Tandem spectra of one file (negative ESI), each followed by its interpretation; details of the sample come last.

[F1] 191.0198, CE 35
{"mass_to_charge": [111.008, 87.008, 85.029, 57.034, 191.019, 129.019, 67.019, 59.013, 173.009], "height": [100, 51, 24, 8, 7, 5, 5, 4, 1], "label": ["C5H3O3- (loss of CH4O4)", "C3H3O3-", "C4H5O2-", "C3H5O-", "precursor", "C5H5O4- (loss of CH2O3)", "C4H3O-", "C2H3O2- acetate or sugar cross-ring ion", ""]}
ID: Level 2: Citric acid | C6H8O7 | [M-H]- | O=C(O)CC(O)(CC(=O)O)C(=O)O. Class: Organic acids and derivatives / Carboxylic acids and derivatives. Eluted at 14.1 min.

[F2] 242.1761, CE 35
{"mass_to_charge": [242.176, 225.149, 181.159, 112.985, 68.995, 224.165, 59.014, 182.988, 61.988, 135.945, 174.925], "height": [100, 39, 26, 13, 6, 6, 5, 5, 3, 3, 2], "label": ["precursor", "C13H21O3- (loss of NH3)", "C12H21O- (loss of CH3NO2)", "", "", "C13H22NO2- (loss of H2O)", "C2H3O2-", "", "", "", ""]}
ID: Likely formula C13H25NO3 ([M-H]-, ion C13H24NO3-). Likely class: Fatty Acyls. Eluted at 14.1 min.
Chance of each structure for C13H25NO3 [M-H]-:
- 13-amino-13-oxotridecanoic acid, NC(=O)CCCCCCCCCCCC(=O)O (in silico) (18%)
- none of these (82%)

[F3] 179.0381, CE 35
{"mass_to_charge": [59.014, 154.947, 135.045, 138.952, 78.959, 91.055, 76.970], "height": [100, 2, 2, 1, 1, 1, 1], "label": ["C2H3O2-", "", "", "", "", "", ""]}
ID: Tentative composition C6H11O4S-. Eluted at 14.2 min.

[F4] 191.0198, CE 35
{"mass_to_charge": [111.009, 87.009, 85.029, 57.034, 191.019, 67.019, 129.019, 59.014, 173.009, 185.900, 98.126], "height": [100, 53, 27, 9, 7, 7, 5, 4, 2, 1, 1], "label": ["C5H3O3- (loss of CH4O4)", "C3H3O3-", "C4H5O2-", "C3H5O-", "precursor", "C4H3O-", "C5H5O4- (loss of CH2O3)", "C2H3O2- acetate or sugar cross-ring ion", "", "", ""]}
ID: C6H8O7, seen as [M-H]-. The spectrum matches Citric acid, O=C(O)CC(O)(CC(=O)O)C(=O)O (MSI level 2). Eluted at 14.2 min.

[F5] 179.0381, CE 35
{"mass_to_charge": [59.014, 135.045, 154.947, 76.970, 91.055, 96.969], "height": [100, 3, 2, 2, 1, 1], "label": ["C2H3O2-", "", "", "", "", ""]}
ID: Tentative composition C6H11O4S-. Eluted at 14.2 min.

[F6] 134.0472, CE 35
{"mass_to_charge": [134.047, 107.036, 92.025, 65.014, 80.965, 68.025, 80.025], "height": [100, 38, 11, 3, 2, 1, 1], "label": ["precursor", "C4H3N4- (loss of HCN)", "C4H2N3- (loss of CH2N2)", "C3HN2- (loss of C2H3N3)", "", "", "C3H2N3- (loss of C2H2N2)"]}
ID: Level 2: Adenine | C5H5N5 | [M-H]- | Nc1ncnc2[nH]cnc12 No standard was run, so an isomer is possible. Eluted at 14.1 min.

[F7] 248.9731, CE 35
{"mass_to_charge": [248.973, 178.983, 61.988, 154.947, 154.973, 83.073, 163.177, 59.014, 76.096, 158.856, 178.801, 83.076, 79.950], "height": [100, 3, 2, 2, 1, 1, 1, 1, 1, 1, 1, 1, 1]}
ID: No annotation. Eluted at 14.0 min.

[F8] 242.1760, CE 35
{"mass_to_charge": [242.176, 225.149, 181.159, 112.985, 224.165, 68.995, 182.988, 59.014, 57.034, 126.056, 62.930], "height": [100, 45, 28, 12, 8, 6, 5, 3, 3, 3, 2], "label": ["precursor", "C13H21O3- (loss of NH3)", "C12H21O- (loss of CH3NO2)", "", "C13H22NO2- (loss of H2O)", "", "", "C2H3O2-", "C3H5O-", "C6H8NO2-", ""]}
ID: Likely formula C13H25NO3 ([M-H]-, ion C13H24NO3-). Likely class: Fatty Acyls. Eluted at 14.2 min.
Chance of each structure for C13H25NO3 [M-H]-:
- 13-amino-13-oxotridecanoic acid, NC(=O)CCCCCCCCCCCC(=O)O (in silico) (18%)
- none of these (82%)

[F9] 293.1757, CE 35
{"mass_to_charge": [221.154, 274.880, 236.105, 232.924, 220.146, 214.914, 275.880, 193.159, 293.176, 192.115, 136.089, 71.014, 233.924, 96.960], "height": [100, 99, 66, 59, 51, 44, 17, 12, 11, 11, 8, 6, 6, 6], "label": ["C14H21O2- (loss of C3H4O2)", "", "C13H16O4-•", "", "C14H20O2-•", "", "", "C13H21O-", "precursor", "C12H16O2-•", "", "C3H3O2-", "", ""]}
ID: Likely formula C17H26O4 ([M-H]-, ion C17H25O4-). Likely class: Prenol lipids. Eluted at 14.1 min.
Chance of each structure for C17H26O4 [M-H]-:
- CC(C)(C)C1=CC(O)(CCC(=O)O)C=C(C(C)(C)C)C1=O (37%)
- 2-(3,5-ditert-butyl-4-hydroxyphenoxy)propanoic acid, CC(Oc1cc(C(C)(C)C)c(O)c(C(C)(C)C)c1)C(=O)O (4%)
- CCOC(=O)C1=CC(O)(C(C)(C)C)C(=O)C(C(C)(C)C)=C1 (3%)
- none of these (56%)

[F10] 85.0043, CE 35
{"mass_to_charge": [85.004, 57.993, 68.001, 73.050], "height": [100, 6, 2, 2], "label": ["precursor", "CNO2- (loss of HCN)", "C2N2O-•", ""]}
ID: Likely formula C2H2N2O2 ([M-H]-, ion C2HN2O2-). Eluted at 14.3 min.
Chance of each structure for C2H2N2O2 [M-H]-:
- 1-cyano-N-hydroxyformamide, N#CC(=O)NO (21%)
- none of these (79%)

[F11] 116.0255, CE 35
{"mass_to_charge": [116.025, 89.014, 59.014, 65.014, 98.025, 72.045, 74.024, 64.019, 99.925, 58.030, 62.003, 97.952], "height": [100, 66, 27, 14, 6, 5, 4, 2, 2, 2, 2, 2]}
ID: Likely formula C6H3N3 ([M-H]-, ion C6H2N3-). Eluted at 14.1 min.
Chance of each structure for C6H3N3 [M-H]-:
- prop-2-ene-1,1,3-tricarbonitrile, N#CC=CC(C#N)C#N (18%)
- 1H-pyrrole-3,4-dicarbonitrile, N#Cc1c[nH]cc1C#N (11%)
- 1H-pyrrole-2,4-dicarbonitrile, N#Cc1c[nH]c(C#N)c1 (3%)
- none of these (68%)

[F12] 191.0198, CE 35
{"mass_to_charge": [111.008, 87.008, 85.029, 57.034, 191.019, 129.019, 67.019, 59.014, 173.009], "height": [100, 54, 29, 10, 9, 6, 5, 4, 1], "label": ["C5H3O3- (loss of CH4O4)", "C3H3O3-", "C4H5O2-", "C3H5O-", "precursor", "C5H5O4- (loss of CH2O3)", "C4H3O-", "C2H3O2- acetate or sugar cross-ring ion", ""]}
ID: [M-H]- of Citric acid (C6H8O7); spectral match. O=C(O)CC(O)(CC(=O)O)C(=O)O. Eluted at 14.2 min.

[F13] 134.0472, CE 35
{"mass_to_charge": [134.047, 107.036, 92.025, 65.014, 68.025, 80.965, 80.025, 79.957], "height": [100, 36, 11, 3, 1, 1, 1, 1], "label": ["precursor", "C4H3N4- (loss of HCN)", "C4H2N3- (loss of CH2N2)", "C3HN2- (loss of C2H3N3)", "", "", "C3H2N3- (loss of C2H2N2)", ""]}
ID: C5H5N5, seen as [M-H]-. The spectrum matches Adenine, Nc1ncnc2[nH]cnc12 (MSI level 2). Regioisomers cannot be ruled out by MS2. Belongs to Organoheterocyclic compounds / Imidazopyrimidines. Eluted at 14.1 min.

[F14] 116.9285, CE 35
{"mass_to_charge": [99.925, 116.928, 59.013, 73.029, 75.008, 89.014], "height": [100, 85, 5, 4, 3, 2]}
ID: Not annotated. Eluted at 14.1 min.

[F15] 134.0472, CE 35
{"mass_to_charge": [134.047, 107.036, 92.025, 65.014, 80.965, 68.025, 85.901], "height": [100, 42, 12, 4, 2, 1, 1], "label": ["precursor", "C4H3N4- (loss of HCN)", "C4H2N3- (loss of CH2N2)", "C3HN2- (loss of C2H3N3)", "", "", ""]}
ID: Adenine, Nc1nc[nH]c2ncnc1-2; C5H5N5, [M-H]-. No standard was run. Eluted at 14.2 min.
Chance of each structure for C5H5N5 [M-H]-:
- Adenine, Nc1nc[nH]c2ncnc1-2 (95%)
- none of these (5%)

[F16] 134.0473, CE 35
{"mass_to_charge": [134.047, 107.036, 92.025, 65.014, 80.965, 68.025, 91.030], "height": [100, 37, 10, 3, 1, 1, 1], "label": ["precursor", "C4H3N4- (loss of HCN)", "C4H2N3- (loss of CH2N2)", "C3HN2- (loss of C2H3N3)", "", "", ""]}
ID: Adenine, Nc1nc[nH]c2ncnc1-2; C5H5N5, [M-H]-. No standard was run. Eluted at 14.3 min.
Chance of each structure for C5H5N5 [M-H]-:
- Adenine, Nc1nc[nH]c2ncnc1-2 (95%)
- none of these (5%)

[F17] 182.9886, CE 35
{"mass_to_charge": [68.995, 112.985, 109.017, 59.014, 61.988, 57.034, 87.009, 79.075, 92.859, 136.179, 139.113, 107.056], "height": [100, 87, 2, 2, 1, 1, 1, 1, 1, 1, 1, 1], "label": ["CF3-", "C2F3O2- (loss of CHF3)", "", "", "", "", "", "", "", "", "", ""]}
ID: Ion formula C3HF6O2-; adduct and structure open. Likely class: Organooxygen compounds. Eluted at 14.2 min.

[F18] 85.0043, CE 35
{"mass_to_charge": [85.004, 57.993, 70.943], "height": [100, 9, 1], "label": ["precursor", "CNO2- (loss of HCN)", ""]}
ID: Likely formula C2H2N2O2 ([M-H]-, ion C2HN2O2-). Eluted at 14.2 min.

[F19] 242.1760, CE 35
{"mass_to_charge": [242.176, 225.149, 181.159, 112.985, 224.166, 68.995, 59.014, 182.988, 135.944, 218.840, 225.980, 166.041, 170.886, 59.067], "height": [100, 48, 32, 12, 7, 6, 5, 5, 3, 3, 2, 2, 2, 2], "label": ["precursor", "C13H21O3- (loss of NH3)", "C12H21O- (loss of CH3NO2)", "", "C13H22NO2- (loss of H2O)", "", "C2H3O2-", "", "", "", "", "", "", ""]}
ID: Likely formula C13H25NO3 ([M-H]-, ion C13H24NO3-). Likely class: Fatty Acyls. Eluted at 14.1 min.
Chance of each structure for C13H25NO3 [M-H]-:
- 13-amino-13-oxotridecanoic acid, NC(=O)CCCCCCCCCCCC(=O)O (in silico) (18%)
- none of these (82%)

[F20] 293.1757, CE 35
{"mass_to_charge": [221.154, 274.880, 236.105, 232.924, 220.146, 214.914, 275.880, 193.160, 293.177, 192.115, 233.924, 136.089, 96.960, 249.186], "height": [100, 92, 61, 54, 48, 35, 15, 12, 10, 10, 7, 6, 6, 5], "label": ["C14H21O2- (loss of C3H4O2)", "", "C13H16O4-•", "", "C14H20O2-•", "", "", "C13H21O-", "precursor", "", "", "", "", "C16H25O2- (loss of CO2)"]}
ID: Likely formula C17H26O4 ([M-H]-, ion C17H25O4-). Likely class: Prenol lipids. Eluted at 14.3 min.
Chance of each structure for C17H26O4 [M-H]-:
- CC(C)(C)C1=CC(O)(CCC(=O)O)C=C(C(C)(C)C)C1=O (37%)
- 2-(3,5-ditert-butyl-4-hydroxyphenoxy)propanoic acid, CC(Oc1cc(C(C)(C)C)c(O)c(C(C)(C)C)c1)C(=O)O (4%)
- CCOC(=O)C1=CC(O)(C(C)(C)C)C(=O)C(C(C)(C)C)=C1 (3%)
- none of these (56%)

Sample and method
Source: Homo sapiens
Instrument: Thermo Orbitrap Fusion Lumos Tribrid
Material: pre-infusion CD19 CAR-T cells
Method: HILIC negative mode
Clinical group: leukemia
This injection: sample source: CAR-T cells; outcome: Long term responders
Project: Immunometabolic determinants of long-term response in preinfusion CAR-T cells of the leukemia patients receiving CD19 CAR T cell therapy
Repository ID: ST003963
